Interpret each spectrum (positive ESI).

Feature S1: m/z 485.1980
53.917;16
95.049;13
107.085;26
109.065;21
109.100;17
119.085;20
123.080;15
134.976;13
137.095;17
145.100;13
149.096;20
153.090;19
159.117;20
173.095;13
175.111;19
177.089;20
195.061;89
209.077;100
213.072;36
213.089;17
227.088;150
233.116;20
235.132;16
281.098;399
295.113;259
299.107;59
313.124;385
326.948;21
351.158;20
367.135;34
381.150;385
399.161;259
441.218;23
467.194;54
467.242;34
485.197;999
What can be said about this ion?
Ion C21H34NaO11+, likely [M+Na]+ of C21H34O11; structure open. Class: Carboxylic acids and derivatives. Eluted at 413 s.
Possible structures for C21H34O11 [M+Na]+ (probability): COC(=O)CC(C)OC(=O)CC(C)OC(=O)CC(C)OC(=O)CC(C)OC(=O)CC(C)O (in silico): 0.20 | other: 0.80
Fragment ions: m/z 485.197 C21H34NaO11+ precursor | m/z 399.161 C17H28NaO9+ (C4H6O2 lost) | m/z 381.150 C17H26NaO8+ (C4H8O3 lost) | m/z 313.124 C13H22NaO7+ (C8H12O4 lost) | m/z 295.113 C13H20NaO6+ (C8H14O5 lost) | m/z 281.098 C12H18NaO6+ | m/z 235.132 C14H19O3+ | m/z 233.116 C14H17O3+ | m/z 227.088 C9H16NaO5+ | m/z 213.089 C14H13O2+ | m/z 213.072 C8H14NaO5+ | m/z 209.077 C9H14NaO4+ | m/z 195.061 C8H12NaO4+ | m/z 177.089 C11H13O2+ | m/z 175.111 C12H15O+ | m/z 153.090 C9H13O2+ | m/z 149.096 C10H13O+ | m/z 137.095 C9H13O+ | m/z 119.085 C9H11+ | m/z 109.100 C8H13+ | m/z 109.065 C7H9O+ | m/z 107.085 C8H11+

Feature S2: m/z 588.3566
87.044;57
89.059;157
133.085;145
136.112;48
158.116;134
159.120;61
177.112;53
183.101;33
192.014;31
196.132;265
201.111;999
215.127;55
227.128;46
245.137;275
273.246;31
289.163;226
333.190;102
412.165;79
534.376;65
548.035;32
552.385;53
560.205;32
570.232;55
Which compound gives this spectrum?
Ion formula C26H54NO13+; adduct and structure open. Eluted at 333 s.
Fragment ions: m/z 289.163 C14H25O6+ | m/z 245.137 C12H21O5+ | m/z 215.127 C11H19O4+ | m/z 201.111 C10H17O4+ | m/z 196.132 C11H18NO2+ | m/z 177.112 C8H17O4+ | m/z 158.116 C8H16NO2+ | m/z 133.085 C6H13O3+ | m/z 89.059 C4H9O2+ | m/z 87.044 C4H7O2+

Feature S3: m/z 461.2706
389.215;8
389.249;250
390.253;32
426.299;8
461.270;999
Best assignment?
Ion C21H42NaO9+, likely [M+Na]+ of C21H42O9; structure open. Eluted at 389 s.
Possible structures for C21H42O9 [M+Na]+ (probability): CCCCCCOCCOCCOCCOCCOCCOCCOCCC(=O)O: 0.47 | CC(O)COC(C)COC(C)COC(C)COC(C)COC(C)COCCC(=O)O: 0.06 | CC(O)COC(C)COC(C)COC(C)COC(C)COC(C)COC(C)C(=O)O (in silico): 0.03 | other: 0.44
Fragment ions: m/z 461.270 C21H42NaO9+ precursor | m/z 389.249 C18H38NaO7+ (C3H4O2 lost)

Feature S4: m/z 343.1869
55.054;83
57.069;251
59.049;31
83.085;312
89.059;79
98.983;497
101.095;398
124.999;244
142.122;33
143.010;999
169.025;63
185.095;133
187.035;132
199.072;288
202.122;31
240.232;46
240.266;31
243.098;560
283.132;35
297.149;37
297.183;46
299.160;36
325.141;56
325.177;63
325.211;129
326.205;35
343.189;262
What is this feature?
Ion C14H32O7P+, likely [M+H]+ of C14H31O7P; structure open. Eluted at 436 s.
Possible structures for C14H31O7P [M+H]+ (probability): bis(2-butoxyethyl) 2-hydroxyethyl phosphate, CCCCOCCOP(=O)(OCCO)OCCOCCCC: 0.30 | CCCCOCCOCCOP(=O)(O)OCCOCCCC (in silico): 0.11 | other: 0.59
Fragment ions: m/z 343.189 C14H32O7P+ precursor | m/z 243.098 C8H20O6P+ (C6H12O lost) | m/z 199.072 C6H16O5P+ (C8H16O2 lost) | m/z 187.035 C4H12O6P+ (C10H20O lost) | m/z 185.095 C13H13O+ (CH19O6P lost) | m/z 169.025 C4H10O5P+ (C10H22O2 lost) | m/z 143.010 C2H8O5P+ | m/z 124.999 C2H6O4P+ | m/z 101.095 C6H13O+ | m/z 98.983 H4O4P+ | m/z 89.059 C4H9O2+ | m/z 83.085 C6H11+ | m/z 57.069 C4H9+ | m/z 55.054 C4H7+

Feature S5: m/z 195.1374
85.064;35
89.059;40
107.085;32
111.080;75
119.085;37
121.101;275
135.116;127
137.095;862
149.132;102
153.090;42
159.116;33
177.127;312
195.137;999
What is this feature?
Ion formula C12H19O2+; adduct and structure open. Eluted at 358 s.
Fragment ions: m/z 195.137 C12H19O2+ precursor | m/z 177.127 C12H17O+ (H2O lost) | m/z 153.090 C9H13O2+ (C3H6 lost) | m/z 149.132 C11H17+ (CH2O2 lost) | m/z 137.095 C9H13O+ (C3H6O lost) | m/z 135.116 C10H15+ (C2H4O2 lost) | m/z 121.101 C9H13+ (C3H6O2 lost) | m/z 119.085 C9H11+ (C3H8O2 lost) | m/z 111.080 C7H11O+ (C5H8O lost) | m/z 85.064 C5H9O+ (C7H10O lost)

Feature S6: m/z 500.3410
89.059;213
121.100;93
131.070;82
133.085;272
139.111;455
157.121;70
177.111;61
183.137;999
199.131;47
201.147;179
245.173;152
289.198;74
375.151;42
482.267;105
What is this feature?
Ion C23H50NO10+, likely [M+NH4]+ of C23H46O10; structure open. Eluted at 371 s.
Fragment ions: m/z 245.173 C13H25O4+ | m/z 201.147 C11H21O3+ | m/z 199.131 C11H19O3+ | m/z 183.137 C11H19O2+ | m/z 177.111 C8H17O4+ | m/z 157.121 C9H17O2+ | m/z 139.111 C9H15O+ | m/z 133.085 C6H13O3+ | m/z 131.070 C6H11O3+ | m/z 121.100 C9H13+ | m/z 89.059 C4H9O2+

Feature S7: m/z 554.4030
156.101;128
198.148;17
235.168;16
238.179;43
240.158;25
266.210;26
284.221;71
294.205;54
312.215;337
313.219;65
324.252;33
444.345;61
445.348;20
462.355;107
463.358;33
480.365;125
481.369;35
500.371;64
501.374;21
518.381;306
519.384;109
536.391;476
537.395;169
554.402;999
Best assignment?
Ion C31H56NO7+, likely [M+H]+ of C31H55NO7; structure open. Eluted at 431 s.
Fragment ions: m/z 554.402 C31H56NO7+ precursor | m/z 536.391 C31H54NO6+ (H2O lost) | m/z 518.381 C31H52NO5+ (2 H2O lost) | m/z 500.371 C31H50NO4+ (3 H2O lost) | m/z 480.365 C28H50NO5+ (C3H6O2 lost) | m/z 462.355 C28H48NO4+ (C3H8O3 lost) | m/z 444.345 C28H46NO3+ (C3H10O4 lost) | m/z 324.252 C19H34NO3+ | m/z 312.215 C17H30NO4+ | m/z 294.205 C17H28NO3+ | m/z 284.221 C16H30NO3+ | m/z 266.210 C16H28NO2+ | m/z 240.158 C13H22NO3+ | m/z 238.179 C14H24NO2+ | m/z 156.101 C8H14NO2+

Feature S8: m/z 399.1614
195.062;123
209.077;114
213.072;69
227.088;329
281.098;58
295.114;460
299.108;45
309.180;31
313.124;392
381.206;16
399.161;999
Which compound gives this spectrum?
Ion C17H28NaO9+, likely [M+Na]+ of C17H28O9; structure open. Eluted at 363 s.
Fragment ions: m/z 399.161 C17H28NaO9+ precursor | m/z 313.124 C13H22NaO7+ (C4H6O2 lost) | m/z 299.108 C12H20NaO7+ (C5H8O2 lost) | m/z 295.114 C13H20NaO6+ (C4H8O3 lost) | m/z 281.098 C12H18NaO6+ (C5H10O3 lost) | m/z 227.088 C9H16NaO5+ (C8H12O4 lost) | m/z 213.072 C8H14NaO5+ (C9H14O4 lost) | m/z 209.077 C9H14NaO4+ (C8H14O5 lost) | m/z 195.062 C8H12NaO4+

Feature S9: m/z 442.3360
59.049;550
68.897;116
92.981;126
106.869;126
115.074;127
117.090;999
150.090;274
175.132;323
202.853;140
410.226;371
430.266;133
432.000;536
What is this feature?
Ion formula C21H48NO8+; adduct and structure open. Eluted at 387 s.
Fragment ions: m/z 175.132 C9H19O3+ | m/z 150.090 C9H12NO+ | m/z 117.090 C6H13O2+ | m/z 115.074 C6H11O2+ | m/z 92.981 CHO5+ | m/z 59.049 C3H7O+

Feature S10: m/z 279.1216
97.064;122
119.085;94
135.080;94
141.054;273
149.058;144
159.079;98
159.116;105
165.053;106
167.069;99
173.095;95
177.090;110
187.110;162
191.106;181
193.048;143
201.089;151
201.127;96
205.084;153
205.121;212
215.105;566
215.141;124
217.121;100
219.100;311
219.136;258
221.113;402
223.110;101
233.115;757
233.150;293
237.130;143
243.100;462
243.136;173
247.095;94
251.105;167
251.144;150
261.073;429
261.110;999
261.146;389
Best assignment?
Ion formula C15H19O5+; adduct and structure open. Eluted at 335 s.
Fragment ions: m/z 261.110 C15H17O4+ (H2O lost) | m/z 247.095 C14H15O4+ (CH4O lost) | m/z 243.100 C15H15O3+ (2 H2O lost) | m/z 233.115 C14H17O3+ (CH2O2 lost) | m/z 219.100 C13H15O3+ (C2H4O2 lost) | m/z 217.121 C14H17O2+ (CH2O3 lost) | m/z 215.105 C14H15O2+ (CH2O2 + H2O lost) | m/z 205.121 C13H17O2+ (C2H2O3 lost) | m/z 205.084 C12H13O3+ (C3H6O2 lost) | m/z 201.127 C14H17O+ (CH2O4 lost) | m/z 201.089 C13H13O2+ (C2H6O3 lost) | m/z 193.048 C10H9O4+ (C5H10O lost) | m/z 191.106 C12H15O2+ (C3H4O3 lost) | m/z 187.110 C13H15O+ (C2H4O4 lost) | m/z 177.090 C11H13O2+ (C4H6O3 lost) | m/z 173.095 C12H13O+ (C3H6O4 lost) | m/z 167.069 C9H11O3+ (C6H8O2 lost) | m/z 165.053 C9H9O3+ (C6H10O2 lost) | m/z 159.116 C12H15+ (C3H4O5 lost) | m/z 159.079 C11H11O+ (C4H8O4 lost) | m/z 149.058 C9H9O2+ (C6H10O3 lost) | m/z 141.054 C7H9O3+ (C8H10O2 lost) | m/z 135.080 C9H11O+ (C6H8O4 lost) | m/z 119.085 C9H11+ (C6H8O5 lost) | m/z 97.064 C6H9O+ (C9H10O4 lost)

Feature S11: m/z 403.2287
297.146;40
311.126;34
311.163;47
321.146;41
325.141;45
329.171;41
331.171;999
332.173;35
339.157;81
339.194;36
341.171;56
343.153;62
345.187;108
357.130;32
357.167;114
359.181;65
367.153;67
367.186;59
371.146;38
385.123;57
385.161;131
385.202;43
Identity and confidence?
Ion C18H36NaO8+, likely [M+Na]+ of C18H36O8; structure open. Another ion of the same compound would help confirm this. Eluted at 324 s.
Fragment ions: m/z 345.187 C15H30NaO7+ (C3H6O lost) | m/z 331.171 C14H28NaO7+ (C4H8O lost)

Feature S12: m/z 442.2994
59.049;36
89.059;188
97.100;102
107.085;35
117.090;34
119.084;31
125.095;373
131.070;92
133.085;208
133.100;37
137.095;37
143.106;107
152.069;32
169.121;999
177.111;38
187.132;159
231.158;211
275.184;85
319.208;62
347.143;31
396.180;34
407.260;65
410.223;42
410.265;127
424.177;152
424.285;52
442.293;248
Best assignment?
Ion C20H44NO9+, likely [M+NH4]+ of C20H40O9; structure open. Eluted at 331 s.
Fragment ions: m/z 231.158 C12H23O4+ | m/z 187.132 C10H19O3+ | m/z 169.121 C10H17O2+ | m/z 143.106 C8H15O2+ | m/z 133.085 C6H13O3+ | m/z 131.070 C6H11O3+ | m/z 125.095 C8H13O+ | m/z 97.100 C7H13+ | m/z 89.059 C4H9O2+

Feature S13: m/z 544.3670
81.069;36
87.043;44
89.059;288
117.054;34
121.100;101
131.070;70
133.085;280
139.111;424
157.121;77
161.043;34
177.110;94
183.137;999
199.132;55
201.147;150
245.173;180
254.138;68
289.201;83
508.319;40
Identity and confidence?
Ion C25H54NO11+, likely [M+NH4]+ of C25H50O11; structure open. Eluted at 376 s.
Fragment ions: m/z 254.138 C13H20NO4+ | m/z 245.173 C13H25O4+ | m/z 201.147 C11H21O3+ | m/z 199.132 C11H19O3+ | m/z 183.137 C11H19O2+ | m/z 177.110 C8H17O4+ | m/z 157.121 C9H17O2+ | m/z 139.111 C9H15O+ | m/z 133.085 C6H13O3+ | m/z 131.070 C6H11O3+ | m/z 121.100 C9H13+ | m/z 89.059 C4H9O2+ | m/z 87.043 C4H7O2+

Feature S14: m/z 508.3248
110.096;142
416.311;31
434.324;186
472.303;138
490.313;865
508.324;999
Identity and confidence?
Ion formula C28H46NO7+; adduct and structure open. Eluted at 326 s.
Fragment ions: m/z 508.324 C28H46NO7+ precursor | m/z 490.313 C28H44NO6+ (H2O lost) | m/z 472.303 C28H42NO5+ (2 H2O lost) | m/z 434.324 C26H44NO4+ (C2H2O3 lost) | m/z 110.096 C7H12N+

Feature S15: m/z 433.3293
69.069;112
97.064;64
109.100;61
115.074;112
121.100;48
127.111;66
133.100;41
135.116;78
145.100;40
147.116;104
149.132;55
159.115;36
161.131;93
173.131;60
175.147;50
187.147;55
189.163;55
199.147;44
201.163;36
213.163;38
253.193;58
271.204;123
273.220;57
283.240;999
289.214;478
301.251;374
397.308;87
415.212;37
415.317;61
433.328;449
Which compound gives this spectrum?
Ion formula C27H45O4+; adduct and structure open. Eluted at 409 s.
Fragment ions: m/z 433.328 C27H45O4+ precursor | m/z 397.308 C27H41O2+ (2 H2O lost) | m/z 301.251 C21H33O+ (C6H12O3 lost) | m/z 289.214 C19H29O2+ (C8H16O2 lost) | m/z 283.240 C21H31+ (C6H14O4 lost) | m/z 273.220 C19H29O+ (C8H16O3 lost) | m/z 271.204 C19H27O+ (C8H18O3 lost) | m/z 199.147 C15H19+ | m/z 189.163 C14H21+ | m/z 187.147 C14H19+ | m/z 175.147 C13H19+ | m/z 173.131 C13H17+ | m/z 161.131 C12H17+ | m/z 149.132 C11H17+ | m/z 147.116 C11H15+ | m/z 145.100 C11H13+ | m/z 135.116 C10H15+ | m/z 133.100 C10H13+ | m/z 127.111 C8H15O+ | m/z 121.100 C9H13+ | m/z 115.074 C6H11O2+ | m/z 109.100 C8H13+ | m/z 97.064 C6H9O+ | m/z 69.069 C5H9+

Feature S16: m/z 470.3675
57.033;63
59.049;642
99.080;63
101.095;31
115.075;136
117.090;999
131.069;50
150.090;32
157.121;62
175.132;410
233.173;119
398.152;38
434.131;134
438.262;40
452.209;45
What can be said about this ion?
Ion C23H52NO8+, likely [M+NH4]+ of C23H48O8; structure open. Class: Organooxygen compounds. Eluted at 392 s.
Possible structures for C23H48O8 [M+NH4]+ (probability): CCOCC(C)OCC(C)OCC(C)OCC(C)OCC(C)OCC(C)OCC(C)O: 0.19 | CCOC(C)COC(C)COC(C)COC(C)COC(C)COC(C)COC(C)CO: 0.18 | other: 0.63
Fragment ions: m/z 233.173 C12H25O4+ | m/z 175.132 C9H19O3+ | m/z 157.121 C9H17O2+ | m/z 131.069 C6H11O3+ | m/z 117.090 C6H13O2+ | m/z 115.075 C6H11O2+ | m/z 99.080 C6H11O+ | m/z 59.049 C3H7O+ | m/z 57.033 C3H5O+

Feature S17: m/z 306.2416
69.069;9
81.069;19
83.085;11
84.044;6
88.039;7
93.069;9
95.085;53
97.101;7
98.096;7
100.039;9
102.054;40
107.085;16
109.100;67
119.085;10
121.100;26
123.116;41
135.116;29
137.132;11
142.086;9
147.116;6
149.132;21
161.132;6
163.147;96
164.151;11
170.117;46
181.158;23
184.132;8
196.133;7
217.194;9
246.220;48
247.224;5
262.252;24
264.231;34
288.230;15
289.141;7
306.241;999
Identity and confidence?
Ion formula C19H32NO2+; adduct and structure open. Eluted at 331 s.
Fragment ions: m/z 306.241 C19H32NO2+ precursor | m/z 288.230 C19H30NO+ (H2O lost) | m/z 264.231 C17H30NO+ (C2H2O lost) | m/z 262.252 C18H32N+ (CO2 lost) | m/z 246.220 C17H28N+ (C2H4O2 lost) | m/z 217.194 C16H25+ (C3H7NO2 lost) | m/z 196.133 C11H18NO2+ (C8H14 lost) | m/z 184.132 C10H18NO2+ (C9H14 lost) | m/z 181.158 C12H21O+ (C7H11NO lost) | m/z 170.117 C9H16NO2+ (C10H16 lost) | m/z 163.147 C12H19+ (C7H13NO2 lost) | m/z 161.132 C12H17+ (C7H15NO2 lost) | m/z 149.132 C11H17+ (C8H15NO2 lost) | m/z 147.116 C11H15+ (C8H17NO2 lost) | m/z 142.086 C7H12NO2+ (C12H20 lost) | m/z 137.132 C10H17+ (C9H15NO2 lost) | m/z 135.116 C10H15+ (C9H17NO2 lost) | m/z 123.116 C9H15+ (C10H17NO2 lost) | m/z 121.100 C9H13+ (C10H19NO2 lost) | m/z 119.085 C9H11+ (C10H21NO2 lost) | m/z 109.100 C8H13+ (C11H19NO2 lost) | m/z 107.085 C8H11+ (C11H21NO2 lost) | m/z 102.054 C4H8NO2+ | m/z 100.039 C4H6NO2+ | m/z 98.096 C6H12N+ | m/z 97.101 C7H13+ | m/z 95.085 C7H11+ | m/z 93.069 C7H9+ | m/z 88.039 C3H6NO2+ | m/z 84.044 C4H6NO+ | m/z 83.085 C6H11+ | m/z 81.069 C6H9+ | m/z 69.069 C5H9+

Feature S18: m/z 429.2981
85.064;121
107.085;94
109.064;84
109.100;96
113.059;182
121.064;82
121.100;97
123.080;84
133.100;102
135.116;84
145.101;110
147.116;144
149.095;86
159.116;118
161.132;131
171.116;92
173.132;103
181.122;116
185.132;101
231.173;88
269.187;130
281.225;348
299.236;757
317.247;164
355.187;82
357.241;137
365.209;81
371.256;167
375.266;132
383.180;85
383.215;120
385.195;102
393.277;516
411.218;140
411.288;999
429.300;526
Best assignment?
Ion formula C27H41O4+; adduct and structure open. Eluted at 428 s.
Fragment ions: m/z 429.300 C27H41O4+ precursor | m/z 411.288 C27H39O3+ (H2O lost) | m/z 393.277 C27H37O2+ (2 H2O lost) | m/z 375.266 C27H35O+ (3 H2O lost) | m/z 371.256 C24H35O3+ (C3H6O lost) | m/z 299.236 C21H31O+ (C6H10O3 lost) | m/z 281.225 C21H29+ (C6H12O4 lost) | m/z 231.173 C16H23O+ (C11H18O3 lost) | m/z 185.132 C14H17+ | m/z 181.122 C11H17O2+ | m/z 173.132 C13H17+ | m/z 171.116 C13H15+ | m/z 161.132 C12H17+ | m/z 159.116 C12H15+ | m/z 149.095 C10H13O+ | m/z 147.116 C11H15+ | m/z 145.101 C11H13+ | m/z 135.116 C10H15+ | m/z 133.100 C10H13+ | m/z 123.080 C8H11O+ | m/z 121.100 C9H13+ | m/z 121.064 C8H9O+ | m/z 113.059 C6H9O2+ | m/z 109.100 C8H13+ | m/z 109.064 C7H9O+ | m/z 107.085 C8H11+ | m/z 85.064 C5H9O+

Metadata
Source given for the study: environmental samples
Instrument: LTQ Orbitrap Elite
Material: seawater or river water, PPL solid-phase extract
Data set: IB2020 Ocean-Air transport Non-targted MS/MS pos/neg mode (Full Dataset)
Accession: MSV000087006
